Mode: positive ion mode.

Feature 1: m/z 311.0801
++++ (over 60%): 156.0763 [C6H10N3O2+] / 108.0439 [C6H6NO+]
+++ (25 to 60%): 92.0489 [C6H6N+]
++ (5 to 25%): 173.0585 / 154.0608 [C6H8N3O2+] / 141.0535 [C7H9O3+] / 156.0126 / 127.0506 [C5H7N2O2+] / 157.0796 / 109.0473 / 157.0474 / 245.1003 / 124.0509 [C5H6N3O+]
+ (up to 5%): 155.0671 / 126.0668 / 172.0493 [C9H6N3O+] / 230.0773 / 110.0579 / 218.0209
Best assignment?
C12H14N4O4S, seen as [M+H]+. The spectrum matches Sulfadimethoxine, COc1cc(NS(=O)(=O)c2ccc(N)cc2)nc(OC)n1 (MSI level 2). Ambiguous: Sulfadoxine (COc1ncnc(NS(=O)(=O)c2ccc(N)cc2)c1OC) fits too. (Benzenoids / Benzene and substituted derivatives). RT = 256 s

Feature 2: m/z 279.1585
++++ (over 60%): 149.0226 [C8H5O3+]
++ (5 to 25%): 121.0264 / 150.0281
+ (up to 5%): 148.9712 / 151.0320 / 122.0330 / 150.0563 / 120.9987 / 199.8720
Best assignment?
C16H23O4+; most likely C16H22O4 as [M+H]+. No structure assigned. Likely class: Benzene and substituted derivatives. RT = 429 s.
Candidates for C16H22O4 [M+H]+, with the chance of each: Dibutyl phthalate, CCCCOC(=O)c1ccccc1C(=O)OCCCC 30%; Diisobutyl phthalate, CC(C)COC(=O)c1ccccc1C(=O)OCC(C)C 8%; not listed 62%

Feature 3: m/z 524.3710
++++ (over 60%): 184.0730
++ (5 to 25%): 185.0757 / 104.1097 / 258.1096 / 341.3033 / 86.0953 [C5H12N+] / 125.0020 / 282.1140 / 328.8955
+ (up to 5%): 230.9974 / 329.3655
Identity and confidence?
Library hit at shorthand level: LPC 18:0 or its isomer PC O-18:0 | C26H54NO7P | [M+H]+. The isomer LPC 18:0 fits about as well. Compound class: lysophosphatidylcholine. RT = 443 s

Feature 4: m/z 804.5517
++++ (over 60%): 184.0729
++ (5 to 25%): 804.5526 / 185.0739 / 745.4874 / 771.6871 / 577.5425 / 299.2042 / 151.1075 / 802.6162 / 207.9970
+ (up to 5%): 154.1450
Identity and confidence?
PC 38:7, C46H78NO8P, [M+H]+; phosphatidylcholine by its class-specific fragments. RT = 615 s

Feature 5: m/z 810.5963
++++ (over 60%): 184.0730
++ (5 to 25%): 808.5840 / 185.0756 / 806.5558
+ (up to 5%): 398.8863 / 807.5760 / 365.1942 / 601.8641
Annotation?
Fragments are those of a phosphatidylcholine. Mass fits PC 38:4, C46H84NO8P, as [M+H]+. RT = 659 s

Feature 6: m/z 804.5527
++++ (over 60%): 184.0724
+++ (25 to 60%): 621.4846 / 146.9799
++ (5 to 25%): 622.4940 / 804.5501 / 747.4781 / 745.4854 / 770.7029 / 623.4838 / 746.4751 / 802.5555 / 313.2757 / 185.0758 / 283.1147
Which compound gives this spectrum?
Composition C44H80NNaO8P+; not identified further. Likely class: Glycerophospholipids. RT = 666 s

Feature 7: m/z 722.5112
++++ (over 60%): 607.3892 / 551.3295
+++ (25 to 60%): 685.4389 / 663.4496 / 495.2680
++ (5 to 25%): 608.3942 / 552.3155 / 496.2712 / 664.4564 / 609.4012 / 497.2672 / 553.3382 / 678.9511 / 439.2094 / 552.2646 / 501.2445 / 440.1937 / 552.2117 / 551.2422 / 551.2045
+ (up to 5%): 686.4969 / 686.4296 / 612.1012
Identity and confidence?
Not annotated. RT = 707 s

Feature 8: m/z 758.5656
++++ (over 60%): 184.0725
++ (5 to 25%): 385.9031 / 382.9405 / 185.0752 / 279.9012 / 221.9370 / 330.9146 / 196.8621 / 223.9319 / 104.1081 / 236.9601
+ (up to 5%): 179.1814 / 193.1948 [C14H25+] / 369.3445 / 390.8687 / 377.1702 [C17H30O7P+] / 133.0883 / 325.9382 / 327.9384 / 382.8517
Best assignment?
Lipid: PC 34:2 (C42H80NO8P, [M+H]+). RT = 719 s

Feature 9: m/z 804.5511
++++ (over 60%): 184.0737
++ (5 to 25%): 621.4833 / 745.4631 / 804.5503 [precursor] / 623.5040 / 146.9769 / 86.0963 [C5H12N+] / 622.4839 / 746.4852
+ (up to 5%): 624.4893 / 599.4990
Annotation?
Lipid PC 38:7 (C46H78NO8P, [M+H]+); chains and positions are not fixed. RT = 790 s

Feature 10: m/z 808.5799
++++ (over 60%): 184.0737
++ (5 to 25%): 84.0427 / 185.0732 / 136.0744 [C8H10NO+] / 184.0450 / 159.0897 / 619.1072 / 199.1157 / 132.0840 / 693.8288 / 737.8230 / 134.0673 / 766.6003 / 602.7723 / 731.9335 / 619.6310 / 627.8021
What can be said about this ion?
PC 38:5, C46H82NO8P, [M+H]+; phosphatidylcholine by its class-specific fragments. RT = 808 s

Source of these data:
Acquired on: maXis
Sample metadata: run type: blank
Title: Antibiotic Mice Liver data
Tags: Antibiotics, Gavage, Bile acids
